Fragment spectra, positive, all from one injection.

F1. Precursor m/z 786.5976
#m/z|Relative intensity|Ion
95.0764|5|
98.9778|28|
104.1013|25|
124.9974|73|
184.0723|94|C5H15NO4P+
786.5944|999|C44H85NO8P+ precursor
Annotation?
phosphatidylcholine; PC 36:2; C44H84NO8P; [M+H]+. Retention time: 17.8 min.

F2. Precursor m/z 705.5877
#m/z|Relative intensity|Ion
98.9752|25|
104.1021|100|
124.9971|119|C4HN2O3+
184.0731|134|C5H15NO4P+
297.0353|33|
305.8797|21|
322.8151|27|
348.0009|34|
374.1555|25|
377.2466|34|
413.1620|27|
421.1774|19|
426.2505|19|
433.2006|19|
434.1769|27|
456.8649|28|
486.2833|18|
503.2854|47|
504.5018|18|
510.9213|22|
518.3793|21|
546.6513|21|
549.1743|30|
550.1951|35|
584.8378|28|
597.3562|20|
603.8248|30|
611.1541|33|
652.2411|22|
653.3323|21|
662.0787|21|
670.9007|28|
689.6220|22|
702.4926|73|
703.5458|72|
705.5848|999|C39H82N2O6P+ precursor
Annotation?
sphingomyelin; SM 34:0;O2; C39H81N2O6P; [M+H]+. Sum composition; the individual chains are not resolved. Retention time: 18.0 min.

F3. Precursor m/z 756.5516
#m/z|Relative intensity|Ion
104.1013|21|
121.0876|14|
124.9984|38|C2H6O4P+
184.0719|71|C5H15NO4P+
185.0753|24|
337.2733|14|C21H37O3+
347.1423|11|
352.0013|12|
352.8804|15|
377.2553|16|
382.9102|13|
397.1505|13|
418.8221|10|
465.9748|17|
487.2266|15|
496.3681|21|
548.3648|15|C28H55NO7P+
551.1443|11|
557.7686|14|
598.4727|12|
615.5425|11|C37H76O4P+ loss of C5H3NO4
617.6505|12|
624.0237|12|
631.4676|23|C35H68O7P+ loss of C7H11NO
640.6589|19|
655.7929|20|
695.1226|12|
697.0751|12|
700.4288|21|
705.5345|10|
729.2886|18|
729.5040|12|
733.1682|10|
753.0491|11|
754.5283|19|
756.5482|999|C42H79NO8P+ precursor
Identity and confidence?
Level 3: PC 34:3 | C42H78NO8P | [M+H]+. Sum composition; the individual chains are not resolved. Retention time: 18.1 min.

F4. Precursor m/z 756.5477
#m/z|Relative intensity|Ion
91.0502|18|
98.9768|14|
104.1014|49|
121.0949|15|
125.0018|23|
184.0727|54|C5H15NO4P+
185.0742|13|
238.7912|8|
294.7590|11|
298.2069|16|
299.0682|14|
305.2518|13|
321.8531|12|
333.1624|8|
343.8580|9|
364.2463|16|C21H34NO4+
427.1433|13|
451.9614|9|
478.8771|10|
528.7949|10|
547.3495|15|
563.3519|8|
567.6674|22|
571.4636|11|
600.9934|7|
611.6728|12|
617.6058|15|
619.6319|10|
694.4127|10|
699.4338|8|
703.5475|10|
705.5806|7|
723.5227|18|
742.4789|8|
749.9467|14|
756.5443|999|C42H79NO8P+ precursor
Which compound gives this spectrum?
Level 3: PC 34:3 | C42H78NO8P | [M+H]+. Retention time: 18.1 min.

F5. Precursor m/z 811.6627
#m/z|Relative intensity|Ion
97.0663|54|
98.9745|40|
104.0995|262|
106.1024|33|
124.9993|286|
138.0501|39|
146.9749|39|
184.0729|640|C5H15NO4P+
344.1118|29|
390.8582|44|
407.1799|28|
423.0188|32|
491.9091|31|
501.0401|26|
502.3145|141|
506.5052|30|
524.3765|36|
570.3033|29|
578.4175|26|
676.0676|33|
703.4916|40|
739.7394|27|
741.2742|36|
742.3157|56|
742.9595|29|
793.6266|71|
794.6630|27|
794.8139|28|
796.6398|27|
807.8348|27|
808.2024|30|
808.5101|43|
808.7267|47|
811.6596|999|C47H92N2O6P+ precursor
Which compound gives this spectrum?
SM 42:3;O2, C47H91N2O6P, [M+H]+; sphingomyelin by its class-specific fragments. Retention time: 18.2 min.

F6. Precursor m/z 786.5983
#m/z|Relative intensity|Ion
86.0894|7|
98.9773|12|
104.1026|40|
124.9961|120|
184.0749|122|C12H10NO+
185.0744|10|
783.7220|5|
786.5961|999|C44H85NO8P+ precursor
What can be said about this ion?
phosphatidylcholine; PC 36:2; C44H84NO8P; [M+H]+. Retention time: 18.3 min.

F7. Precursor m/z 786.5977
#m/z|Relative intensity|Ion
86.0907|10|
98.9806|15|
104.1015|28|
124.9974|107|
184.0721|74|C5H15NO4P+
185.0812|8|C9H13O4+
786.5936|999|C44H85NO8P+ precursor
Best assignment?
Level 3: PC 36:2 | C44H84NO8P | [M+H]+. Retention time: 18.3 min.

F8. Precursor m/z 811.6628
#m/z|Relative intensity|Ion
98.9764|59|
104.1024|121|
107.0845|24|C8H11+
124.9961|230|C4HN2O3+
126.0012|49|
126.9995|27|
184.0704|244|
185.0730|61|
255.9952|24|
262.2404|32|
265.2532|35|C18H33O+
341.2940|35|
342.0025|25|
350.3511|23|
419.6670|25|
455.5513|23|
465.3614|23|
467.3185|32|C22H48N2O6P+
486.3355|26|C26H49NO5P+
503.2860|27|
531.9780|30|
539.2469|25|
551.6210|32|C37H79N2+
603.7493|28|
610.5781|25|
678.4664|35|
718.3587|34|
737.0469|24|
753.5037|23|
770.4282|39|
788.6061|38|
794.6544|25|
808.3714|24|
809.2416|29|
810.0310|26|
811.6562|999|
Which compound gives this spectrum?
[M+H]+ of SM 42:3;O2, C47H91N2O6P (rule-based lipid annotation). Retention time: 18.3 min.

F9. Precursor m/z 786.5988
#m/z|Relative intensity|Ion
86.0886|7|
104.1059|16|C5H14NO+
124.9961|95|
184.0738|110|
786.5931|999|C44H85NO8P+ precursor
Identity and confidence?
The ion is C44H85NO8P+. Likely class: Glycerophospholipids. Estimated probability 1.00. Retention time: 18.4 min.

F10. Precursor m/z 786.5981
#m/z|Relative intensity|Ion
98.9812|12|
104.1030|22|
124.9963|96|
184.0731|100|C5H15NO4P+
185.0743|8|
786.5970|999|C44H85NO8P+ precursor
What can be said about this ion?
Level 3: PC 36:2 | C44H84NO8P | [M+H]+. Sum composition; the individual chains are not resolved. Retention time: 18.5 min.

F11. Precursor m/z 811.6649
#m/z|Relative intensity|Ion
98.9852|77|H4O4P+
104.1076|92|C5H14NO+
105.1053|43|
124.9971|435|C4HN2O3+
126.0006|21|
166.0221|22|
183.9860|27|
184.0731|343|C5H15NO4P+
185.1005|31|
338.9445|21|
442.1656|24|
454.2765|24|
464.3456|23|C24H51NO5P+
502.3208|42|
503.3159|24|
506.3612|24|C26H53NO6P+
526.3094|23|
564.2399|25|
574.2615|31|
611.6542|42|
626.4683|32|
627.4954|21|
736.6190|22|
787.5821|23|
794.6827|35|
795.6552|24|
796.6486|24|
802.7984|24|
807.0082|22|
807.3527|25|
808.0079|76|
808.5182|27|
808.7539|31|
809.5325|32|
809.7568|28|
811.6552|999|
What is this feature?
Lipid: SM 42:3;O2 (C47H91N2O6P, [M+H]+). Sum composition; the individual chains are not resolved. Retention time: 18.8 min.

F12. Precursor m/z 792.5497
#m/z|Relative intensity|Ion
91.0430|129|
107.0821|93|
284.1671|65|
313.2584|93|
330.7428|49|
341.2785|88|
369.2674|101|
371.9910|75|
388.1896|75|
412.9241|109|
448.4094|49|
580.2926|78|
606.0477|31|
611.5673|41|
639.2266|78|
649.0865|47|
651.5305|999|
651.8135|39|
651.9979|41|
652.1230|39|
652.5411|916|C39H75NO4P+ loss of C6H4O4
653.5304|168|
655.3698|41|
663.4708|83|C39H68O6P+ loss of C6H11NO2
667.0986|44|
673.7244|36|
690.2484|47|
730.2051|88|
731.2932|75|
747.9420|137|
760.4363|85|
765.4641|44|
778.5654|158|
786.5922|98|
787.6609|57|
788.1247|34|
Identity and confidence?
Lipid: PE 40:6 (C45H78NO8P, [M+H]+). Retention time: 19.0 min.

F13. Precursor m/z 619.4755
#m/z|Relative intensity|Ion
98.9808|132|
104.1032|108|
124.9951|529|
125.1073|17|
136.9692|24|
184.0728|288|C5H15NO4P+
185.0658|67|
227.8504|19|
264.2613|111|
270.9851|41|
284.8414|20|
337.9326|34|
351.2535|37|
379.2825|58|
425.4793|19|
425.7990|31|
432.2389|31|
443.2433|21|
454.9164|21|
457.0415|34|
517.7587|31|
524.2006|65|
531.9019|48|
535.1010|26|
543.3708|47|
552.9415|61|
598.2263|30|
601.4650|88|C33H66N2O5P+ loss of H2O
602.4980|75|
615.8803|21|
616.3948|43|
616.5963|23|
619.4745|999|C33H68N2O6P+ precursor
Best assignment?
SM 28:1;O2, C33H67N2O6P, [M+H]+; sphingomyelin by its class-specific fragments. Retention time: 19.1 min.

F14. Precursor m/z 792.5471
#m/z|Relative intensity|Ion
111.1061|68|
114.9527|34|
120.0929|46|
123.1145|57|
161.1342|36|
313.3309|50|
341.2992|50|
355.3214|51|C22H43O3+
385.2382|64|C24H33O4+
502.1437|46|
592.3357|34|
611.5229|58|
651.5291|999|
651.7567|84|
652.5284|558|
652.7124|97|
652.9615|38|
653.5524|41|C43H73O4+ loss of C2H6NO4P
659.5582|36|
670.0763|40|
723.7922|37|
736.4571|38|
758.5598|48|
776.6305|38|
778.3960|46|
781.4734|34|
787.0446|58|
What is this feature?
PE 40:6, C45H78NO8P, [M+H]+; phosphatidylethanolamine by its class-specific fragments. Only the total of carbons and double bonds is known. Retention time: 19.4 min.

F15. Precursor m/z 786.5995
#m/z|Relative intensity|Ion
86.0943|6|
104.1043|31|
124.9969|88|
184.0748|137|C12H10NO+
185.0778|13|
786.5962|999|C44H85NO8P+ precursor
Annotation?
Lipid: PC 36:2 (C44H84NO8P, [M+H]+). Retention time: 19.7 min.

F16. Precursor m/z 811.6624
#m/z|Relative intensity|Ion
86.0911|42|
98.9838|67|H4O4P+
102.0828|28|
104.1039|149|
124.9972|316|C4HN2O3+
184.0709|464|C5H15NO4P+
185.0744|58|
263.2423|20|
310.2197|19|
383.3378|23|
412.2514|28|
422.2811|27|
442.1182|25|
444.2534|50|
502.3234|59|C26H49NO6P+
503.3256|29|
506.3188|27|
604.5071|19|C34H71NO5P+
613.5685|23|
615.8259|28|
627.7898|23|
638.6356|21|
674.1674|23|
679.3944|24|
711.6561|23|
724.5757|22|
756.4057|20|
758.2047|25|
793.6132|33|
794.6270|31|
797.6615|20|
808.5470|24|
809.0679|34|
809.3324|21|
809.6674|28|
811.6534|999|
Which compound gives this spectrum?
SM 42:3;O2, C47H91N2O6P, [M+H]+; sphingomyelin by its class-specific fragments. Retention time: 19.8 min.

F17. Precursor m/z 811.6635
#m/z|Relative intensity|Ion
98.9762|85|
104.1038|223|
105.1034|39|C4H13N2O+
124.9974|428|C4HN2O3+
127.0115|28|
151.0049|28|
184.0752|579|C12H10NO+
185.0780|59|
264.2545|31|
277.9566|25|
447.2725|34|
461.2415|26|
505.5776|31|
506.3528|26|
521.2911|28|
529.9808|31|
593.7120|24|
597.6266|23|
636.2499|29|
701.9963|23|
723.7770|24|
724.0439|26|
730.5998|22|
735.5502|39|
749.5750|21|
752.5266|29|
793.7461|26|
794.6899|37|
795.6839|58|
796.6455|50|
800.5189|26|
808.2635|26|
808.5900|33|
809.2718|23|
809.5872|38|
811.6589|999|C47H92N2O6P+ precursor
What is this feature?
SM 42:3;O2, C47H91N2O6P, [M+H]+; sphingomyelin by its class-specific fragments. Retention time: 19.9 min.

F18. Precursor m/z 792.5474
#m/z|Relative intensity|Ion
93.0578|67|
133.0946|76|
251.9084|76|
267.0199|50|C15H8O3P+
311.3084|69|
342.3086|55|
378.0937|86|
476.9929|48|
482.3098|101|
495.4082|34|
516.3642|32|
526.1730|59|
541.0399|103|
585.3503|61|C31H54O8P+
595.1597|40|
612.5476|57|
651.1796|40|
651.5257|999|
652.5424|625|
652.8178|84|
653.0478|34|
653.5361|139|
654.9671|44|
658.2094|50|
663.1957|44|
745.5750|74|
759.5621|34|
776.4344|53|
782.5190|69|
785.6273|50|
786.6053|65|
788.0475|46|
792.5540|412|C45H79NO8P+ precursor
Identity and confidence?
Level 3: PE 40:6 | C45H78NO8P | [M+H]+. Retention time: 20.0 min.

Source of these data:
Sample origin: Homo sapiens
Mass spectrometer: micrOTOF-Q II
Study design: Hospitalized patients with moderate or severe COVID-19 were enrolled in a randomized trial of chloroquine plus placebo versus chloroquine plus colchicine. Blood samples were profiled by LC-MS metabolomics to describe the clinical profile and systemic inflammation.
Sample: method: reverse phase C18, ESI positive, micrOTOF-Q II; material: blood; extract: acetonitrile-methanol (1:1); clinical group: COVID-19 (SARS-CoV-2), hospitalized
Project: Randomized clinical trial for the treatment of moderate to severe cases of the disease caused by the new coronavirus-2019 with chloroquine and placebo versus chloroquine and colchicine
MassIVE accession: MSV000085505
